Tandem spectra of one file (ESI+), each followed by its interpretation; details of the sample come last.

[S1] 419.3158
pico 57.0696 intens. 391 "C4H9+"
pico 58.0731 intens. 45
pico 65.0383 intens. 23 "C5H5+"
pico 71.0853 intens. 434 "C5H11+"
pico 85.1005 intens. 47
pico 122.0311 intens. 29
pico 129.0686 intens. 21
pico 149.0236 intens. 999 "C8H5O3+"
pico 150.0277 intens. 58
pico 151.0287 intens. 24
Result: [M+H]+ of Diisononyl phthalate (C26H42O4); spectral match. CC(C)CCCCCCOC(=O)c1ccccc1C(=O)OCCCCCCC(C)C A positional isomer or stereoisomer could give the same spectrum. Class: Benzenoids > Benzene and substituted derivatives. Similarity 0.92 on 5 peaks. Retention time: 9.7 min.

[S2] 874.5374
pico 86.0965 intens. 473 "C5H12N+"
pico 93.0695 intens. 52 "C7H9+"
pico 146.9820 intens. 805 "C2H5NaO4P+"
pico 184.0723 intens. 307
pico 669.4868 intens. 70
pico 691.4693 intens. 999
pico 692.4719 intens. 666
pico 693.4750 intens. 186
pico 815.4636 intens. 91 "C47H69NaO8P+"
pico 816.4649 intens. 113 "C47H70NaO8P+•"
Result: [M+Na]+ of PC 42:11, C50H78NO8P. Confidence 0.93. Retention time: 9.0 min.

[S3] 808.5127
pico 81.0712 intens. 64
pico 184.0746 intens. 235
pico 185.0757 intens. 80
pico 623.5035 intens. 999
pico 624.5077 intens. 446
pico 625.4407 intens. 149
pico 625.5057 intens. 181
pico 749.4354 intens. 191 "C41H66O10P+"
pico 799.4845 intens. 59
pico 808.5148 intens. 467 "precursor"
Result: phosphatidylserine; PS 38:6; C44H74NO10P; [M+H]+. Sum composition; the individual chains are not resolved. Retention time: 6.8 min.

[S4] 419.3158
pico 57.0704 intens. 527 "C4H9+"
pico 65.0370 intens. 34
pico 71.0859 intens. 192 "C5H11+"
pico 85.1010 intens. 63 "C6H13+"
pico 95.0855 intens. 35
pico 121.0267 intens. 56
pico 121.0993 intens. 53
pico 149.0231 intens. 999 "C8H5O3+"
pico 169.1003 intens. 50
pico 186.0520 intens. 43
Result: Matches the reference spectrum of Diisononyl phthalate. Formula C26H42O4, ion [M+H]+, structure CC(C)CCCCCCOC(=O)c1ccccc1C(=O)OCCCCCCC(C)C. A positional isomer or stereoisomer could give the same spectrum. Belongs to Benzenoids > Benzene and substituted derivatives. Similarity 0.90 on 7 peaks. Retention time: 9.7 min.

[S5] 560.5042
pico 60.0444 intens. 372 "C2H6NO+"
pico 81.0693 intens. 345 "C6H9+"
pico 95.0855 intens. 347 "C7H11+"
pico 257.2251 intens. 819 "C19H29+"
pico 258.2292 intens. 410
pico 274.2538 intens. 568 "C19H32N+"
pico 275.2364 intens. 999 "C19H31O+"
pico 276.2399 intens. 310
pico 286.2740 intens. 743 "C17H36NO2+"
pico 560.5031 intens. 692 "precursor"
Result: Ion formula probably C36H66NO3+. Confidence 0.88. Retention time: 9.5 min.

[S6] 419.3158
pico 57.0700 intens. 673 "C4H9+"
pico 65.0377 intens. 38
pico 71.0856 intens. 588 "C5H11+"
pico 72.0885 intens. 61
pico 85.1010 intens. 120 "C6H13+"
pico 86.1029 intens. 27
pico 93.0339 intens. 37 "C6H5O+"
pico 121.0277 intens. 41 "C7H5O2+"
pico 149.0235 intens. 999 "C8H5O3+"
pico 150.0260 intens. 90
Result: Putatively Diisononyl phthalate (C26H42O4, [M+H]+): CC(C)CCCCCCOC(=O)c1ccccc1C(=O)OCCCCCCC(C)C The isomer Maxacalcitol (C=C1C(=CC=C2CCCC3(C)C2CCC3C(C)OCCC(C)(C)O)CC(O)CC1O) fits about as well. Compound class: Benzenoids > Benzene and substituted derivatives. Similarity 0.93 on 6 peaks. Retention time: 9.7 min.

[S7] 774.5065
pico 57.0702 intens. 64 "C4H9+"
pico 86.0965 intens. 434 "C5H12N+"
pico 117.0689 intens. 54 "C9H9+"
pico 146.9819 intens. 999 "C2H5NaO4P+"
pico 184.0736 intens. 789
pico 285.2434 intens. 97 "C17H33O3+"
pico 591.4380 intens. 541
pico 592.4418 intens. 331
pico 593.4462 intens. 97
pico 715.4319 intens. 58 "C39H65NaO8P+"
Result: C42H74NNaO8P+; most likely C42H74NO8P as [M+Na]+. No structure assigned. Likely class: Glycerophospholipids. Confidence 0.94. Retention time: 9.1 min.

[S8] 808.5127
pico 86.0968 intens. 135
pico 184.0741 intens. 247
pico 313.2746 intens. 103 "C19H37O3+"
pico 623.5013 intens. 999
pico 624.5080 intens. 290
pico 625.4514 intens. 99
pico 625.5125 intens. 166
pico 751.4523 intens. 521 "C41H68O10P+"
pico 752.4556 intens. 302
pico 808.5133 intens. 217 "precursor"
Result: phosphatidylserine; PS 38:6; C44H74NO10P; [M+H]+. Retention time: 6.9 min.

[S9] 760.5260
pico 57.0335 intens. 212 "C3H5O+"
pico 57.0703 intens. 380 "C4H9+"
pico 71.0859 intens. 262 "C5H11+"
pico 83.0861 intens. 148 "C6H11+"
pico 85.1006 intens. 225 "C6H13+"
pico 86.0964 intens. 390 "C5H12N+"
pico 146.9819 intens. 517 "C2H5NaO4P+"
pico 184.0731 intens. 999
pico 577.4619 intens. 252
pico 578.4597 intens. 155
Result: Composition C42H76NNaO7P+; not identified further. Likely class: Glycerophospholipids. Confidence 0.95. Retention time: 10.0 min.

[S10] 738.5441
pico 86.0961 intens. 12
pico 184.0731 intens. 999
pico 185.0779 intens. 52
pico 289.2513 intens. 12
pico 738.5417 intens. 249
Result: C42H77NO7P+; most likely C42H76NO7P as [M+H]+. No structure assigned. Likely class: Glycerophospholipids. Confidence 0.97. Retention time: 9.8 min.

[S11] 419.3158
pico 55.0555 intens. 35
pico 57.0699 intens. 946 "C4H9+"
pico 65.0392 intens. 220 "C5H5+"
pico 69.0703 intens. 81
pico 71.0855 intens. 283 "C5H11+"
pico 93.0330 intens. 281 "C6H5O+"
pico 94.0384 intens. 79
pico 121.0279 intens. 533 "C7H5O2+"
pico 149.0232 intens. 999 "C8H5O3+"
pico 150.0278 intens. 137
Result: Diisononyl phthalate, C26H42O4, [M+H]+, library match (level 2). SMILES C(CCCCCC(C)C)OC(=O)c1ccccc1C(=O)OCCCCCCC(C)C Stereochemistry is not determined. Class: Benzenoids / Benzene and substituted derivatives. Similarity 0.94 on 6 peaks. Retention time: 9.7 min.

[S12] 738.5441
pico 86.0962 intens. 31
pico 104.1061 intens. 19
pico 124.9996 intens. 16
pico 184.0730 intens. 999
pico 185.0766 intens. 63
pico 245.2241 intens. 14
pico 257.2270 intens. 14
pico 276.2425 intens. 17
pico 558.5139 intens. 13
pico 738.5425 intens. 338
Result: Lipid: PC O-34:5 (C42H76NO7P, [M+H]+). Retention time: 10.1 min.

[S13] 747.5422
pico 71.0851 intens. 79 "C5H11+"
pico 85.1019 intens. 83 "C6H13+"
pico 86.0968 intens. 738 "C5H12N+"
pico 87.0996 intens. 73
pico 104.1059 intens. 107
pico 146.9814 intens. 390 "C2H5NaO4P+"
pico 184.0734 intens. 989
pico 564.4751 intens. 999
pico 565.4773 intens. 442
pico 566.4835 intens. 138
Result: Composition C41H77N2NaO6P+; not identified further. Confidence 0.99. Retention time: 9.0 min.

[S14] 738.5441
pico 57.0702 intens. 28
pico 60.0811 intens. 91 "C3H10N+"
pico 86.0965 intens. 478 "C5H12N+"
pico 87.1002 intens. 28
pico 98.9854 intens. 16
pico 104.1065 intens. 52 "C5H14NO+"
pico 124.9998 intens. 254 "C2H6O4P+"
pico 166.0625 intens. 21
pico 184.0732 intens. 999
pico 185.0770 intens. 92
Result: ether phosphatidylcholine; PC O-34:5; C42H76NO7P; [M+H]+. Retention time: 9.8 min.

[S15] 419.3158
pico 57.0703 intens. 306 "C4H9+"
pico 65.0390 intens. 210 "C5H5+"
pico 71.0839 intens. 97
pico 93.0333 intens. 564 "C6H5O+"
pico 121.0282 intens. 253 "C7H5O2+"
pico 149.0231 intens. 999 "C8H5O3+"
pico 150.0274 intens. 73
pico 151.0271 intens. 131
pico 184.0349 intens. 107
pico 186.0500 intens. 109
Result: Putatively Diisononyl phthalate (C26H42O4, [M+H]+): CC(C)CCCCCCOC(=O)c1ccccc1C(=O)OCCCCCCC(C)C No standard was run, so an isomer is possible. (Benzene and substituted derivatives). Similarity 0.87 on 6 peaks. Retention time: 9.7 min.

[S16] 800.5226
pico 71.0727 intens. 36
pico 86.0965 intens. 270 "C5H12N+"
pico 104.1065 intens. 95 "C5H14NO+"
pico 146.9814 intens. 453 "C2H5NaO4P+"
pico 184.0735 intens. 999
pico 185.0770 intens. 48
pico 595.4713 intens. 54
pico 617.4545 intens. 371
pico 618.4593 intens. 140
pico 741.4460 intens. 53 "C41H67NaO8P+"
Result: Composition C44H76NNaO8P+; not identified further. Likely class: Glycerophospholipids. Confidence 0.98. Retention time: 9.3 min.

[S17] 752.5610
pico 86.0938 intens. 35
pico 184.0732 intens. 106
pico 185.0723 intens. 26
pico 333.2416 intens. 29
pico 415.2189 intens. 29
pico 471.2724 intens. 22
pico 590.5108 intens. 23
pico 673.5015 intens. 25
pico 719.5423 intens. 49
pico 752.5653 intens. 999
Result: Not annotated. Retention time: 10.2 min.

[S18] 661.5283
pico 60.0806 intens. 140 "C3H10N+"
pico 67.0543 intens. 49 "C5H7+"
pico 85.0292 intens. 80 "C4H5O2+"
pico 86.0964 intens. 576 "C5H12N+"
pico 87.0995 intens. 82
pico 95.0870 intens. 54
pico 124.9997 intens. 421 "C2H6O4P+"
pico 166.0625 intens. 64 "C5H13NO3P+"
pico 184.0730 intens. 999
pico 185.0769 intens. 56
Result: Level 3: SM 31:1;O2 | C36H73N2O6P | [M+H]+. Retention time: 7.6 min.

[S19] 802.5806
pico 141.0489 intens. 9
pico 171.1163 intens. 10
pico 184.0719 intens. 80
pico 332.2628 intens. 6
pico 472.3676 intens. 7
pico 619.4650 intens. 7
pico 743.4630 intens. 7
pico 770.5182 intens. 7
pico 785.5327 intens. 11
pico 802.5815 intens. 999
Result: Unknown. Retention time: 10.5 min.

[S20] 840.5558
pico 60.0812 intens. 92 "C3H10N+"
pico 86.0965 intens. 285 "C5H12N+"
pico 87.0997 intens. 24
pico 89.0407 intens. 20
pico 104.1064 intens. 16
pico 125.0000 intens. 153 "C2H6O4P+"
pico 146.9807 intens. 19
pico 184.0734 intens. 999
pico 185.0751 intens. 78
pico 219.1748 intens. 23
Result: Formula only (level 4): ion C49H79NO8P+; adduct uncertain. Retention time: 9.0 min.

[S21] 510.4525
pico 57.0337 intens. 64 "C3H5O+"
pico 57.0691 intens. 153 "C4H9+"
pico 60.0801 intens. 139 "C3H10N+"
pico 69.0698 intens. 108 "C5H9+"
pico 81.0693 intens. 58 "C6H9+"
pico 83.0858 intens. 135 "C6H11+"
pico 85.0281 intens. 999 "C4H5O2+"
pico 86.0966 intens. 68 "C5H12N+"
pico 95.0841 intens. 98
pico 184.0353 intens. 61
Result: Composition C31H60NO4+; not identified further. Likely class: Fatty Acyls. Confidence 0.98. Retention time: 6.9 min.

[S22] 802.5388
pico 60.0806 intens. 88 "C3H10N+"
pico 86.0967 intens. 341 "C5H12N+"
pico 87.0991 intens. 29
pico 98.9833 intens. 24
pico 104.1069 intens. 115 "C5H14NO+"
pico 124.9996 intens. 155 "C2H6O4P+"
pico 132.1020 intens. 37
pico 166.0638 intens. 21
pico 184.0734 intens. 999
pico 185.0761 intens. 78
Result: PC 38:8, C46H76NO8P, [M+H]+; phosphatidylcholine by its class-specific fragments. Retention time: 9.0 min.

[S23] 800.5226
pico 71.0855 intens. 62 "C5H11+"
pico 86.0965 intens. 526 "C5H12N+"
pico 146.9818 intens. 759 "C2H5NaO4P+"
pico 184.0729 intens. 999
pico 595.4694 intens. 86
pico 617.4540 intens. 656
pico 618.4570 intens. 315
pico 619.4611 intens. 82
pico 741.4463 intens. 99 "C41H67NaO8P+"
pico 742.4493 intens. 68
Result: Composition C44H76NNaO8P+; not identified further. Likely class: Glycerophospholipids. Confidence 0.98. Retention time: 9.7 min.

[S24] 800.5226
pico 86.0964 intens. 110 "C5H12N+"
pico 184.0727 intens. 266
pico 595.4667 intens. 16
pico 617.4520 intens. 110
pico 618.4552 intens. 46
pico 619.4651 intens. 19
pico 741.4460 intens. 220 "C41H67NaO8P+"
pico 742.4498 intens. 108
pico 743.4509 intens. 24
pico 800.5198 intens. 999 "precursor"
Result: Composition C44H76NNaO8P+; not identified further. Likely class: Glycerophospholipids. Confidence 0.98. Retention time: 9.8 min.

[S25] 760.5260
pico 71.0858 intens. 93 "C5H11+"
pico 86.0986 intens. 131
pico 123.1162 intens. 47 "C9H15+"
pico 184.0740 intens. 313
pico 555.4783 intens. 42 "C37H63O3+"
pico 577.4546 intens. 87
pico 701.4496 intens. 377 "C39H67NaO7P+"
pico 702.4556 intens. 209 "C39H68NaO7P+•"
pico 703.4626 intens. 41
pico 760.5246 intens. 999 "precursor"
Result: [M+Na]+ of PC O-34:5, C42H76NO7P. Confidence 0.93. Retention time: 10.0 min.

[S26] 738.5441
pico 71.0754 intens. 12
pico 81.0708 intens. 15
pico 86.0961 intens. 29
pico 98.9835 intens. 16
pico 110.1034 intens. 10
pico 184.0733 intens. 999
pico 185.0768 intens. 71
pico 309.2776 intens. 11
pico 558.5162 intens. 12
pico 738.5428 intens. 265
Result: ether phosphatidylcholine; PC O-34:5; C42H76NO7P; [M+H]+. Retention time: 10.0 min.

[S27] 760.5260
pico 71.0856 intens. 73 "C5H11+"
pico 86.0941 intens. 95
pico 184.0733 intens. 562
pico 555.4774 intens. 65
pico 577.4609 intens. 75
pico 600.5535 intens. 126
pico 701.4536 intens. 360 "C39H67NaO7P+"
pico 702.4554 intens. 211 "C39H68NaO7P+•"
pico 703.4598 intens. 57
pico 760.5272 intens. 999 "precursor"
Result: Composition C42H76NNaO7P+; not identified further. Likely class: Glycerophospholipids. Confidence 0.98. Retention time: 10.1 min.

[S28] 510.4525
pico 55.0538 intens. 64 "C4H7+"
pico 57.0336 intens. 44 "C3H5O+"
pico 57.0703 intens. 137 "C4H9+"
pico 60.0810 intens. 150 "C3H10N+"
pico 69.0706 intens. 43 "C5H9+"
pico 71.0851 intens. 91 "C5H11+"
pico 83.0853 intens. 40 "C6H11+"
pico 85.0286 intens. 999 "C4H5O2+"
pico 104.1075 intens. 50 "C5H14NO+"
pico 184.0733 intens. 41
Result: Composition C31H60NO4+; not identified further. Likely class: Fatty Acyls. Confidence 0.98. Retention time: 6.8 min.

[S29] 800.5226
pico 56.0492 intens. 21
pico 86.0966 intens. 105 "C5H12N+"
pico 146.9814 intens. 51 "C2H5NaO4P+"
pico 184.0725 intens. 576
pico 617.4540 intens. 145
pico 618.4571 intens. 76
pico 741.4471 intens. 229 "C41H67NaO8P+"
pico 742.4514 intens. 148 "C41H68NaO8P+•"
pico 743.4559 intens. 27
pico 800.5206 intens. 999 "precursor"
Result: Composition C44H76NNaO8P+; not identified further. Likely class: Glycerophospholipids. Confidence 0.98. Retention time: 9.3 min.

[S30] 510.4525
pico 60.0809 intens. 152 "C3H10N+"
pico 71.0863 intens. 53 "C5H11+"
pico 85.0284 intens. 585 "C4H5O2+"
pico 85.1000 intens. 44
pico 89.0589 intens. 53
pico 125.1320 intens. 34 "C9H17+"
pico 184.0727 intens. 37
pico 325.2384 intens. 39 "C19H33O4+"
pico 452.3800 intens. 31
pico 510.4524 intens. 999 "precursor"
Result: Composition C31H60NO4+; not identified further. Likely class: Fatty Acyls. Confidence 0.98. Retention time: 6.8 min.

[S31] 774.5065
pico 86.0963 intens. 92 "C5H12N+"
pico 146.9819 intens. 68 "C2H5NaO4P+"
pico 184.0729 intens. 307
pico 591.4385 intens. 176
pico 592.4399 intens. 69
pico 593.4467 intens. 25
pico 715.4313 intens. 225 "C39H65NaO8P+"
pico 716.4333 intens. 150
pico 717.4390 intens. 40
pico 774.5060 intens. 999 "precursor"
Result: Composition C42H74NNaO8P+; not identified further. Likely class: Glycerophospholipids. Confidence 0.98. Retention time: 9.1 min.

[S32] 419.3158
pico 55.0540 intens. 200
pico 57.0696 intens. 845 "C4H9+"
pico 58.0728 intens. 83
pico 65.0390 intens. 272 "C5H5+"
pico 71.0851 intens. 738 "C5H11+"
pico 86.0938 intens. 58
pico 93.0327 intens. 544 "C6H5O+"
pico 94.0370 intens. 163
pico 121.0287 intens. 333 "C7H5O2+"
pico 149.0227 intens. 999 "C8H5O3+"
Result: Diisononyl phthalate, C26H42O4, [M+H]+, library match (level 2). SMILES C(CCCCCOC(=O)c1ccccc1C(=O)OCCCCCCC(C)C)C(C)C Regioisomers cannot be ruled out by MS2. (Benzenoids > Benzene and substituted derivatives). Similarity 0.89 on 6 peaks. Retention time: 9.5 min.

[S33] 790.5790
pico 86.0936 intens. 12
pico 113.0208 intens. 16
pico 121.1017 intens. 13 "C9H13+"
pico 156.0415 intens. 11 "C3H11NO4P+"
pico 184.0740 intens. 34
pico 203.0489 intens. 14
pico 348.2836 intens. 30
pico 508.3253 intens. 27
pico 605.3848 intens. 11 "C34H56NO6P+•"
pico 790.5804 intens. 999 "precursor"
Result: Level 3: PC O-38:7 | C46H80NO7P | [M+H]+. Retention time: 10.3 min.

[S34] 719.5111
pico 58.0650 intens. 32
pico 71.0729 intens. 37
pico 86.0965 intens. 314 "C5H12N+"
pico 93.0707 intens. 31
pico 146.9818 intens. 355 "C2H5NaO4P+"
pico 163.1482 intens. 40
pico 184.0732 intens. 999
pico 536.4442 intens. 859
pico 537.4476 intens. 429
pico 538.4523 intens. 88
Result: Composition C39H73N2NaO6P+; not identified further. Likely class: Sphingolipids. Confidence 0.97. Retention time: 7.9 min.

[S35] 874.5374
pico 86.0965 intens. 124 "C5H12N+"
pico 89.0414 intens. 24
pico 91.0542 intens. 30 "C7H7+"
pico 146.9811 intens. 72 "C2H5NaO4P+"
pico 184.0727 intens. 100
pico 691.4697 intens. 132
pico 692.4749 intens. 88
pico 815.4631 intens. 220 "C47H69NaO8P+"
pico 816.4586 intens. 106 "C46H68NNaO8P+"
pico 874.5354 intens. 999 "precursor"
Result: [M+Na]+ of PC 42:11, C50H78NO8P. Confidence 0.91. Retention time: 9.0 min.

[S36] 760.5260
pico 57.0328 intens. 283 "C3H5O+"
pico 57.0700 intens. 739 "C4H9+"
pico 60.0808 intens. 223 "C3H10N+"
pico 71.0853 intens. 402 "C5H11+"
pico 81.0698 intens. 207 "C6H9+"
pico 85.1012 intens. 253 "C6H13+"
pico 86.0963 intens. 707 "C5H12N+"
pico 124.9996 intens. 156
pico 146.9820 intens. 414 "C2H5NaO4P+"
pico 184.0728 intens. 999
Result: Composition C42H76NNaO7P+; not identified further. Likely class: Glycerophospholipids. Confidence 0.95. Retention time: 10.0 min.

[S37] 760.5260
pico 57.0697 intens. 275 "C4H9+"
pico 71.0859 intens. 373 "C5H11+"
pico 85.1007 intens. 201 "C6H13+"
pico 86.0968 intens. 397 "C5H12N+"
pico 146.9819 intens. 579 "C2H5NaO4P+"
pico 184.0726 intens. 999
pico 577.4573 intens. 289
pico 578.4609 intens. 205
pico 701.4498 intens. 217 "C39H67NaO7P+"
pico 702.4548 intens. 113
Result: Composition C42H76NNaO7P+; not identified further. Likely class: Glycerophospholipids. Confidence 0.95. Retention time: 10.0 min.

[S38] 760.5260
pico 57.0704 intens. 96 "C4H9+"
pico 85.1015 intens. 81 "C6H13+"
pico 86.0965 intens. 125 "C5H12N+"
pico 146.9819 intens. 58 "C2H5NaO4P+"
pico 184.0734 intens. 666
pico 577.4594 intens. 68
pico 701.4532 intens. 398 "C39H67NaO7P+"
pico 702.4531 intens. 216
pico 703.4540 intens. 63
pico 760.5264 intens. 999 "precursor"
Result: Composition C42H76NNaO7P+; not identified further. Likely class: Glycerophospholipids. Confidence 0.95. Retention time: 10.0 min.

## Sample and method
Species: Tunicata
MS platform: 6545 Q-TOF LC/MS
Preparation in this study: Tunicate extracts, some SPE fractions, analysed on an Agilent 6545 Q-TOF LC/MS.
Method: Agilent 6545 Q-TOF LC/MS
Material: tunicate
Dataset: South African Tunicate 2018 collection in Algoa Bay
